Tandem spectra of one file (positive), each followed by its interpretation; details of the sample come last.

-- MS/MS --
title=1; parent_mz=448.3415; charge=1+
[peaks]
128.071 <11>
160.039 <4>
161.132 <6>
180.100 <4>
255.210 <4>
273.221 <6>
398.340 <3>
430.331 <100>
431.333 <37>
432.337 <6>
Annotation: Ion formula C27H46NO4+; adduct and structure open. Likely class: Steroids and steroid derivatives. RT 5.3 min.
Peak formulas, by exact mass: 128.071 = C6H10NO2+ | 160.039 = C9H6NO2+ | 161.132 = C12H17+ | 273.221 = C19H29O+ (C8H17NO3 lost) | 430.331 = C27H44NO3+ (H2O lost)

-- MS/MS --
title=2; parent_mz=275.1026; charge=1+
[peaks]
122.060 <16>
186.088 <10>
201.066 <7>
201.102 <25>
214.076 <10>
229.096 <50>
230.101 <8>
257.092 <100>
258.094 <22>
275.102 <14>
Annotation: Likely formula C14H14N2O4 ([M+H]+, ion C14H15N2O4+). Likely class: Pyridines and derivatives. RT 5.4 min.
Peak formulas, by exact mass: 122.060 = C7H8NO+ (C7H7NO3 lost) | 201.102 = C12H13N2O+ (C2H2O3 lost) | 229.096 = C13H13N2O2+ (CH2O2 lost) | 257.092 = C14H13N2O3+ (H2O lost) | 275.102 = precursor

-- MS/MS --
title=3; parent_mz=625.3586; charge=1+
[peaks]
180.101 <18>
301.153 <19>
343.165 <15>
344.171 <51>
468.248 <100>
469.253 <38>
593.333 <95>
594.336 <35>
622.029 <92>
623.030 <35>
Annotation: Likely formula C34H48N4O7 ([M+H]+, ion C34H49N4O7+). Likely class: Tetrapyrroles and derivatives. RT 5.4 min.
Peak formulas, by exact mass: 180.101 = C10H14NO2+ | 301.153 = C17H21N2O3+ | 343.165 = C19H23N2O4+ | 344.171 = C19H24N2O4+• | 468.248 = C26H34N3O5+ (C8H15NO2 lost) | 593.333 = C33H45N4O6+ (CH4O lost)

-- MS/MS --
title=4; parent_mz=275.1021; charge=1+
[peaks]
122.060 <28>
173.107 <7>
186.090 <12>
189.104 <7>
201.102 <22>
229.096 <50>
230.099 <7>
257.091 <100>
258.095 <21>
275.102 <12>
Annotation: Likely formula C14H14N2O4 ([M+H]+, ion C14H15N2O4+). Likely class: Pyridines and derivatives. RT 5.5 min.
Peak formulas, by exact mass: 122.060 = C7H8NO+ (C7H7NO3 lost) | 173.107 = C11H13N2+ (C3H2O4 lost) | 186.090 = C12H12NO+ (C2H3NO3 lost) | 201.102 = C12H13N2O+ (C2H2O3 lost) | 229.096 = C13H13N2O2+ (CH2O2 lost) | 257.091 = C14H13N2O3+ (H2O lost) | 275.102 = precursor

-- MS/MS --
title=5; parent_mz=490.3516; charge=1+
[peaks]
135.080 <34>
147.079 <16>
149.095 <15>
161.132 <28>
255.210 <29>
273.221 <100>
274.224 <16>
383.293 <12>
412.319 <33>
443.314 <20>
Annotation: Likely formula C29H47NO5 ([M+H]+, ion C29H48NO5+). Likely class: Steroids and steroid derivatives. RT 5.9 min.
Structure candidates for C29H47NO5 [M+H]+, most likely first: CC(=O)OC1CC(CO)CNC12OC1CC3C4CCC5CC(O)CCC5(C)C4CCC3(C)C1C2C (in silico), p=0.10 | not listed, p=0.90
Peak formulas, by exact mass: 135.080 = C9H11O+ | 147.079 = C10H11O+ | 149.095 = C10H13O+ | 161.132 = C12H17+ | 255.210 = C19H27+ | 273.221 = C19H29O+ | 383.293 = C26H39O2+ (C3H9NO3 lost) | 412.319 = C27H42NO2+ (C2H6O3 lost) | 443.314 = C28H43O4+ (CH5NO lost)

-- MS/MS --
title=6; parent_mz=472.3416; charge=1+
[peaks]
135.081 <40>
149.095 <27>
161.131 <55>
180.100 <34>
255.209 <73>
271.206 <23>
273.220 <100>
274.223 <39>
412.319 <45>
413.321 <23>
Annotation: Ion formula C29H46NO4+; adduct and structure open. RT 5.9 min.
Peak formulas, by exact mass: 135.081 = C9H11O+ | 149.095 = C10H13O+ | 161.131 = C12H17+ | 255.209 = C19H27+ | 271.206 = C19H27O+ | 273.220 = C19H29O+ (C10H17NO3 lost) | 412.319 = C27H42NO2+ (C2H4O2 lost)

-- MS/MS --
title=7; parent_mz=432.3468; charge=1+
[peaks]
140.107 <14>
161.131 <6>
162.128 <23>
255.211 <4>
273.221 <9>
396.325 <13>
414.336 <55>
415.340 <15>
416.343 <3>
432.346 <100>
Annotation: Likely formula C27H45NO3 ([M+H]+, ion C27H46NO3+). Likely class: Steroids and steroid derivatives. RT 6.0 min.
Peak formulas, by exact mass: 140.107 = C8H14NO+ | 161.131 = C12H17+ | 162.128 = C11H16N+ | 255.211 = C19H27+ (C8H19NO3 lost) | 273.221 = C19H29O+ (C8H17NO2 lost) | 396.325 = C27H42NO+ (2 H2O lost) | 414.336 = C27H44NO2+ (H2O lost) | 432.346 = precursor

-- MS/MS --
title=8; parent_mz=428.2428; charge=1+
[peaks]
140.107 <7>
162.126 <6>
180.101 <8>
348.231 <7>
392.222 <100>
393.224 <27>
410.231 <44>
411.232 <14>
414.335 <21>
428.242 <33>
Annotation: Ion formula C25H34NO5+; adduct and structure open. RT 6.0 min.
Structure candidates for C25H33NO5 [M+H]+, most likely first: Cytochalasin Z11, C=C1C(C)C2C(Cc3ccccc3)NC(=O)C2(O)C(C=CCC(C)C(=O)C(C)O)C1O, p=0.18 | Cytochalasin Z15E, CC(=O)C(O)C(C)CC=CC1C2OC2(C)C(C)C2C(Cc3ccccc3)NC(=O)C12O, p=0.03 | not listed, p=0.79
Peak formulas, by exact mass: 140.107 = C8H14NO+ | 180.101 = C10H14NO2+ | 348.231 = C24H30NO+ (CH4O4 lost) | 392.222 = C25H30NO3+ (2 H2O lost) | 410.231 = C25H32NO4+ (H2O lost) | 428.242 = precursor

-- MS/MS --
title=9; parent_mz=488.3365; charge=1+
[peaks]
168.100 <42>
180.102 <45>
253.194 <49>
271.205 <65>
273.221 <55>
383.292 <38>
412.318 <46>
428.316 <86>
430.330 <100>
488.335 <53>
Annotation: Ion formula probably C29H46NO5+. RT 6.1 min.
Peak formulas, by exact mass: 168.100 = C9H14NO2+ | 180.102 = C10H14NO2+ | 253.194 = C19H25+ | 271.205 = C19H27O+ | 273.221 = C19H29O+ | 383.292 = C26H39O2+ (C3H7NO3 lost) | 428.316 = C27H42NO3+ (C2H4O2 lost) | 430.330 = C27H44NO3+ (C2H2O2 lost) | 488.335 = precursor

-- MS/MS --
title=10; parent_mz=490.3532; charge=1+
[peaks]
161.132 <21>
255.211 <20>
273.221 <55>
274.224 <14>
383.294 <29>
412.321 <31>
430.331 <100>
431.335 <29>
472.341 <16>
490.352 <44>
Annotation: Likely formula C29H47NO5 ([M+H]+, ion C29H48NO5+). Likely class: Steroids and steroid derivatives. RT 6.1 min.
Structure candidates for C29H47NO5 [M+H]+, most likely first: CC(=O)OC1CC(CO)CNC12OC1CC3C4CCC5CC(O)CCC5(C)C4CCC3(C)C1C2C (in silico), p=0.15 | CC(=O)OC1CCC2(C)C(CCC3C2CCC2(C)C3CC3OC4(NCC(CO)CC4O)C(C)C32)C1 (in silico), p=0.03 | not listed, p=0.82
Peak formulas, by exact mass: 161.132 = C12H17+ | 255.211 = C19H27+ | 273.221 = C19H29O+ | 383.294 = C26H39O2+ (C3H9NO3 lost) | 412.321 = C27H42NO2+ (C2H6O3 lost) | 430.331 = C27H44NO3+ (C2H4O2 lost) | 472.341 = C29H46NO4+ (H2O lost) | 490.352 = precursor

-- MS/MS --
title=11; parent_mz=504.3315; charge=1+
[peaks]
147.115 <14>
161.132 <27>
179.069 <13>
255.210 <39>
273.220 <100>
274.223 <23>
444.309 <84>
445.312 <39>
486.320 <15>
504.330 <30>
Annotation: Likely formula C29H45NO6 ([M+H]+, ion C29H46NO6+). Likely class: Steroids and steroid derivatives. RT 6.4 min.
Structure candidates for C29H45NO6 [M+H]+, most likely first: CC(=O)OC1CC(C(=O)O)CNC12OC1CC3C4CCC5CC(O)CCC5(C)C4CCC3(C)C1C2C (in silico), p=0.11 | not listed, p=0.89
Peak formulas, by exact mass: 147.115 = C11H15+ | 161.132 = C12H17+ | 179.069 = C10H11O3+ | 255.210 = C19H27+ | 273.220 = C19H29O+ | 444.309 = C27H42NO4+ (C2H4O2 lost) | 486.320 = C29H44NO5+ (H2O lost) | 504.330 = precursor

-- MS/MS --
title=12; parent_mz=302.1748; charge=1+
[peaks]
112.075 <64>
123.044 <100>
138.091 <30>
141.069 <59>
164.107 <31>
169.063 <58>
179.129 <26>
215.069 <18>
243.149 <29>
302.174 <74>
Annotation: Likely formula C18H23NO3 ([M+H]+, ion C18H24NO3+). RT 6.4 min.
Structure candidates for C18H23NO3 [M+H]+, most likely first: O=C(C=CC=CCCc1ccc(O)c(O)c1)N1CCCCC1 (in silico), p=0.11 | not listed, p=0.89
Peak formulas, by exact mass: 112.075 = C6H10NO+ (C12H14O2 lost) | 123.044 = C7H7O2+ (C11H17NO lost) | 138.091 = C8H12NO+ (C10H12O2 lost) | 141.069 = C11H9+ (C7H15NO3 lost) | 164.107 = C10H14NO+ (C8H10O2 lost) | 169.063 = C12H9O+ (C6H15NO2 lost) | 179.129 = C11H17NO+• | 215.069 = C13H11O3+ (C5H13N lost) | 302.174 = precursor

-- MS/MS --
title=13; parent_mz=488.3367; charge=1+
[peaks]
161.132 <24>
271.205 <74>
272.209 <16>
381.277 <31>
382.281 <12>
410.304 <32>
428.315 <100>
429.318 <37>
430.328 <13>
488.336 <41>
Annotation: Likely formula C29H45NO5 ([M+H]+, ion C29H46NO5+). RT 6.6 min.
Peak formulas, by exact mass: 161.132 = C12H17+ | 271.205 = C19H27O+ | 381.277 = C26H37O2+ (C3H9NO3 lost) | 410.304 = C27H40NO2+ (C2H6O3 lost) | 428.315 = C27H42NO3+ (C2H4O2 lost) | 430.328 = C27H44NO3+ (C2H2O2 lost) | 488.336 = precursor

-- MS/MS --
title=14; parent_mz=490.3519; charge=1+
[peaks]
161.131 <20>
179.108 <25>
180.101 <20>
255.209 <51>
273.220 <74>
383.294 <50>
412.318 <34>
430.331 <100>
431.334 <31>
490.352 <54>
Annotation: Ion formula C29H48NO5+; adduct and structure open. Likely class: Steroids and steroid derivatives. RT 6.7 min.
Peak formulas, by exact mass: 161.131 = C12H17+ | 180.101 = C10H14NO2+ | 255.209 = C19H27+ | 273.220 = C19H29O+ | 383.294 = C26H39O2+ (C3H9NO3 lost) | 412.318 = C27H42NO2+ (C2H6O3 lost) | 430.331 = C27H44NO3+ (C2H4O2 lost) | 490.352 = precursor

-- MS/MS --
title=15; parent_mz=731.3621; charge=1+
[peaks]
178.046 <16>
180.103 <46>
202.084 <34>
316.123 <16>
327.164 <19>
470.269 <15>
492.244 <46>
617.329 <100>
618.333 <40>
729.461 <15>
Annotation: Ion C39H46F3N8O3+; neutral C39H45F3N8O3, RDBE 20; structure open. RT 6.7 min.
Peak formulas, by exact mass: 178.046 = C10H6F2N+ | 180.103 = C7H15FNO3+ | 327.164 = C12H22F3N4O3+

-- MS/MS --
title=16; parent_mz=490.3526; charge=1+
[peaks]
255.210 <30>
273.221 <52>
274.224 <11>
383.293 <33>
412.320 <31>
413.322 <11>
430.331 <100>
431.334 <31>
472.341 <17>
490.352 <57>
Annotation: Likely formula C29H47NO5 ([M+H]+, ion C29H48NO5+). Likely class: Steroids and steroid derivatives. RT 6.7 min.
Structure candidates for C29H47NO5 [M+H]+, most likely first: CC(=O)OC1CC(CO)CNC12OC1CC3C4CCC5CC(O)CCC5(C)C4CCC3(C)C1C2C (in silico), p=0.15 | CC(=O)OC1CCC2(C)C(CCC3C2CCC2(C)C3CC3OC4(NCC(CO)CC4O)C(C)C32)C1 (in silico), p=0.03 | not listed, p=0.82
Peak formulas, by exact mass: 255.210 = C19H27+ | 273.221 = C19H29O+ | 383.293 = C26H39O2+ (C3H9NO3 lost) | 412.320 = C27H42NO2+ (C2H6O3 lost) | 430.331 = C27H44NO3+ (C2H4O2 lost) | 472.341 = C29H46NO4+ (H2O lost) | 490.352 = precursor

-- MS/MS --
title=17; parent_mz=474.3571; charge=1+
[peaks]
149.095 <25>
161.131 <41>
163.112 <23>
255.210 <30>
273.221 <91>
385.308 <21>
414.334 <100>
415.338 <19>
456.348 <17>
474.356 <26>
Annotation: Ion formula C29H48NO4+; adduct and structure open. Likely class: Steroids and steroid derivatives. RT 6.7 min.
Peak formulas, by exact mass: 149.095 = C10H13O+ | 161.131 = C12H17+ | 163.112 = C11H15O+ | 255.210 = C19H27+ | 273.221 = C19H29O+ | 385.308 = C26H41O2+ (C3H7NO2 lost) | 414.334 = C27H44NO2+ (C2H4O2 lost) | 456.348 = C29H46NO3+ (H2O lost) | 474.356 = precursor

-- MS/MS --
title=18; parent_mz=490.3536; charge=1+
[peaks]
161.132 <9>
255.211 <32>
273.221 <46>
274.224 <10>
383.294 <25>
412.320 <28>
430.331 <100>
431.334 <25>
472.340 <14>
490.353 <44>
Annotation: Likely formula C29H47NO5 ([M+H]+, ion C29H48NO5+). Likely class: Steroids and steroid derivatives. RT 6.8 min.
Structure candidates for C29H47NO5 [M+H]+, most likely first: CC(=O)OC1CC(CO)CNC12OC1CC3C4CCC5CC(O)CCC5(C)C4CCC3(C)C1C2C (in silico), p=0.15 | CC(=O)OC1CCC2(C)C(CCC3C2CCC2(C)C3CC3OC4(NCC(CO)CC4O)C(C)C32)C1 (in silico), p=0.03 | not listed, p=0.82
Peak formulas, by exact mass: 161.132 = C12H17+ | 255.211 = C19H27+ | 273.221 = C19H29O+ | 383.294 = C26H39O2+ (C3H9NO3 lost) | 412.320 = C27H42NO2+ (C2H6O3 lost) | 430.331 = C27H44NO3+ (C2H4O2 lost) | 472.340 = C29H46NO4+ (H2O lost) | 490.353 = precursor

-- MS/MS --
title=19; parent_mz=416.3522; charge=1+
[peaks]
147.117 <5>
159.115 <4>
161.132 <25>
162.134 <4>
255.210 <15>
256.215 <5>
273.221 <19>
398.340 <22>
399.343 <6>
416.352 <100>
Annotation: C27H45NO2, [M+H]+: Tomatidine or an isomer (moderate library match). C1CC2C(CCC3CC(O)CCC32C)C2CC3OC4(CCC(C)CN4)C(C)C3C12C. (Lipids and lipid-like molecules > Steroids and steroid derivatives). RT 6.8 min.
Peak formulas, by exact mass: 147.117 = C11H15+ | 161.132 = C12H17+ | 255.210 = C19H27+ (C8H19NO2 lost) | 273.221 = C19H29O+ (C8H17NO lost) | 398.340 = C27H44NO+ (H2O lost) | 416.352 = precursor

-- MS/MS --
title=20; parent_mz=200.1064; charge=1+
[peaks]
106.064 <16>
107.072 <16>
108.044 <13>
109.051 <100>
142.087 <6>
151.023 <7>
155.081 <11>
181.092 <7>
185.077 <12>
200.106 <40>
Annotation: Likely formula C13H13NO ([M+H]+, ion C13H14NO+). RT 6.9 min.
Structure candidates for C13H13NO [M+H]+, most likely first: p-(p-Toluidino)phenol, Cc1ccc(Nc2ccc(O)cc2)cc1, p=0.22 | not listed, p=0.78
Peak formulas, by exact mass: 107.072 = C7H9N+• | 108.044 = C6H6NO+ (C7H8 lost) | 109.051 = C6H7NO+• | 200.106 = precursor

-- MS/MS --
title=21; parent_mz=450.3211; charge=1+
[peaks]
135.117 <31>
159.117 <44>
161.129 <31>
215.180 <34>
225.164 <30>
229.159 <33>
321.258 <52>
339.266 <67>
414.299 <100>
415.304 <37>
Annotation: [M+H]+ of C26H43NO5. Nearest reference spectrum glycodeoxycholic acid, CC(CCC(=O)NCC(=O)O)C1CCC2C3CCC4CC(O)CCC4(C)C3CC(O)C12C; the fit is partial, so an isomer is as likely. Class: Lipids and lipid-like molecules > Steroids and steroid derivatives. RT 7.4 min.
Peak formulas, by exact mass: 135.117 = C10H15+ | 159.117 = C12H15+ | 225.164 = C17H21+ | 229.159 = C16H21O+ | 321.258 = C24H33+ (C2H11NO5 lost) | 339.266 = C24H35O+ (C2H9NO4 lost) | 414.299 = C26H40NO3+ (2 H2O lost)

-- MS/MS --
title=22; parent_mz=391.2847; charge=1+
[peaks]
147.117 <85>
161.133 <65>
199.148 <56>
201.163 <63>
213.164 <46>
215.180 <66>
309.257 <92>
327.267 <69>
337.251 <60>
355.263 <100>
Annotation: [M+H]+, C24H38O4, CC(CCC(=O)O)C1CCC2C3CCC4CC(O)CCC4(C)C3CC(=O)C12C, 12-Ketolithocholic acid [level 2]. RT 7.5 min.
Peak formulas, by exact mass: 147.117 = C11H15+ | 161.133 = C12H17+ | 199.148 = C15H19+ (C9H20O4 lost) | 201.163 = C15H21+ (C9H18O4 lost) | 213.164 = C16H21+ (C8H18O4 lost) | 215.180 = C16H23+ (C8H16O4 lost) | 309.257 = C23H33+ (CH6O4 lost) | 327.267 = C23H35O+ (CH2O2 + H2O lost) | 337.251 = C24H33O+ (3 H2O lost) | 355.263 = C24H35O2+ (2 H2O lost)

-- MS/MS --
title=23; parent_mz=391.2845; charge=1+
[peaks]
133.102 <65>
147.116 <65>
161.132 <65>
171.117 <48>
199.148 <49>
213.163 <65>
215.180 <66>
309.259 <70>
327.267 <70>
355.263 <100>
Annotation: Neutral formula C24H38O4 ([M+H]+); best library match 12-Ketolithocholic acid, SMILES C1CC(C(C)CCC(=O)O)C2(C)C(=O)CC3C(CCC4CC(O)CCC43C)C12. RT 7.5 min.
Peak formulas, by exact mass: 147.116 = C11H15+ | 161.132 = C12H17+ | 171.117 = C13H15+ | 199.148 = C15H19+ (C9H20O4 lost) | 213.163 = C16H21+ (C8H18O4 lost) | 327.267 = C23H35O+ (CH2O2 + H2O lost) | 355.263 = C24H35O2+ (2 H2O lost)

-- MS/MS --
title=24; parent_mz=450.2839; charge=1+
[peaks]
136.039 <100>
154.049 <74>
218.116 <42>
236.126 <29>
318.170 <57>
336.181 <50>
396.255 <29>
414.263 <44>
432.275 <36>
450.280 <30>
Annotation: Likely formula C25H39NO6 ([M+H]+, ion C25H40NO6+). Likely class: Benzene and substituted derivatives. RT 7.6 min.
Structure candidates for C25H39NO6 [M+H]+, most likely first: O=C(O)CCCCCCCCCCCCCCCCC(=O)Nc1ccc(O)c(C(=O)O)c1 (in silico), p=0.23 | not listed, p=0.77
Peak formulas, by exact mass: 136.039 = C7H6NO2+ | 154.049 = C7H8NO3+ | 218.116 = C13H16NO2+ | 236.126 = C13H18NO3+ | 318.170 = C18H24NO4+ (C7H16O2 lost) | 336.181 = C18H26NO5+ (C7H14O lost) | 414.263 = C25H36NO4+ (2 H2O lost) | 432.275 = C25H38NO5+ (H2O lost) | 450.280 = precursor

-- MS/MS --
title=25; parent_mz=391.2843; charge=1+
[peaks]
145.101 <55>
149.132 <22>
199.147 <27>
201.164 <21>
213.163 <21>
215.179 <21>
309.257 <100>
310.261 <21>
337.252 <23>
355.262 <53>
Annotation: [M+H]+ of 12-Ketolithocholic acid (C24H38O4); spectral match. CC(CCC(=O)O)C1CCC2C3CCC4CC(O)CCC4(C)C3CC(=O)C12C. (Lipids and lipid-like molecules > Steroids and steroid derivatives). RT 7.8 min.
Peak formulas, by exact mass: 145.101 = C11H13+ | 149.132 = C11H17+ | 199.147 = C15H19+ (C9H20O4 lost) | 201.164 = C15H21+ (C9H18O4 lost) | 213.163 = C16H21+ (C8H18O4 lost) | 215.179 = C16H23+ (C8H16O4 lost) | 309.257 = C23H33+ (CH6O4 lost) | 337.252 = C24H33O+ (3 H2O lost) | 355.262 = C24H35O2+ (2 H2O lost)

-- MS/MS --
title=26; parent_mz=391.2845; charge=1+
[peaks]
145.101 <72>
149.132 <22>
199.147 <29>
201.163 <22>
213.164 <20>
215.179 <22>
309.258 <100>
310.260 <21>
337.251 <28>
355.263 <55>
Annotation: C24H38O4, seen as [M+H]+. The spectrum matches 12-Ketolithocholic acid, CC(CCC(=O)O)C1CCC2C3CCC4CC(O)CCC4(C)C3CC(=O)C12C (MSI level 2). RT 7.8 min.
Peak formulas, by exact mass: 145.101 = C11H13+ | 149.132 = C11H17+ | 199.147 = C15H19+ (C9H20O4 lost) | 201.163 = C15H21+ (C9H18O4 lost) | 213.164 = C16H21+ (C8H18O4 lost) | 215.179 = C16H23+ (C8H16O4 lost) | 309.258 = C23H33+ (CH6O4 lost) | 337.251 = C24H33O+ (3 H2O lost) | 355.263 = C24H35O2+ (2 H2O lost)

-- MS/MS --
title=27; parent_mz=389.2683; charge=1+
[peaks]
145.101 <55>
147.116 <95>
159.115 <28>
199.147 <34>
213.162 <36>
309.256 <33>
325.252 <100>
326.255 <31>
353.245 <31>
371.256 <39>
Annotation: Ion formula C24H37O4+; adduct and structure open. Likely class: Steroids and steroid derivatives. RT 7.9 min.
Peak formulas, by exact mass: 145.101 = C11H13+ | 147.116 = C11H15+ | 199.147 = C15H19+ (C9H18O4 lost) | 213.162 = C16H21+ (C8H16O4 lost) | 309.256 = C23H33+ (CH4O4 lost) | 325.252 = C23H33O+ (CH2O2 + H2O lost) | 353.245 = C24H33O2+ (2 H2O lost) | 371.256 = C24H35O3+ (H2O lost)

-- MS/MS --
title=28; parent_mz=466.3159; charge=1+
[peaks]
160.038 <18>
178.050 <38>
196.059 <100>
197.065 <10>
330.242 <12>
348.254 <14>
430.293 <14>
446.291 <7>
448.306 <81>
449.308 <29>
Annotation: Ion formula C26H44NO6+; adduct and structure open. RT 8.0 min.
Peak formulas, by exact mass: 160.038 = C9H6NO2+ | 178.050 = C9H8NO3+ | 196.059 = C9H10NO4+ | 330.242 = C21H32NO2+ (C5H12O4 lost) | 348.254 = C21H34NO3+ (C5H10O3 lost) | 430.293 = C26H40NO4+ (2 H2O lost) | 448.306 = C26H42NO5+ (H2O lost)

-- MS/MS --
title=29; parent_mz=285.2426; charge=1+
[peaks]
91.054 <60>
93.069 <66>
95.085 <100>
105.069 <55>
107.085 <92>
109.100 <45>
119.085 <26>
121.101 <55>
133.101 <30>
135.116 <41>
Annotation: Ion formula C17H33O3+; adduct and structure open. RT 8.0 min.
Peak formulas, by exact mass: 91.054 = C7H7+ (C10H26O3 lost) | 93.069 = C7H9+ (C10H24O3 lost) | 95.085 = C7H11+ (C10H22O3 lost) | 105.069 = C8H9+ (C9H24O3 lost) | 107.085 = C8H11+ (C9H22O3 lost) | 109.100 = C8H13+ (C9H20O3 lost) | 119.085 = C9H11+ (C8H22O3 lost) | 121.101 = C9H13+ (C8H20O3 lost) | 133.101 = C10H13+ (C7H20O3 lost) | 135.116 = C10H15+ (C7H18O3 lost)

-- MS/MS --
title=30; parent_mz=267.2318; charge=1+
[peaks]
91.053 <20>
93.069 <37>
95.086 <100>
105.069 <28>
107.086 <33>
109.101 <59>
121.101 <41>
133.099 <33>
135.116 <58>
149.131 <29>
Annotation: Ion formula C17H31O2+; adduct and structure open. RT 8.0 min.
Peak formulas, by exact mass: 91.053 = C7H7+ (C10H24O2 lost) | 93.069 = C7H9+ (C10H22O2 lost) | 95.086 = C7H11+ (C10H20O2 lost) | 105.069 = C8H9+ (C9H22O2 lost) | 107.086 = C8H11+ (C9H20O2 lost) | 109.101 = C8H13+ (C9H18O2 lost) | 121.101 = C9H13+ (C8H18O2 lost) | 135.116 = C10H15+ (C7H16O2 lost)

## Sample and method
Listed for the study as a whole: Homo sapiens, Rattus norvegicus
Mass spectrometer: maXis
Preparation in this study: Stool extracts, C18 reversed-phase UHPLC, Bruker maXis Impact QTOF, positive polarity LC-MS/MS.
Material: stool
Method: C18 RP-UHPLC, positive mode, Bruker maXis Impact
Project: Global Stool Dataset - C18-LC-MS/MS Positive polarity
Tags: Stool
MassIVE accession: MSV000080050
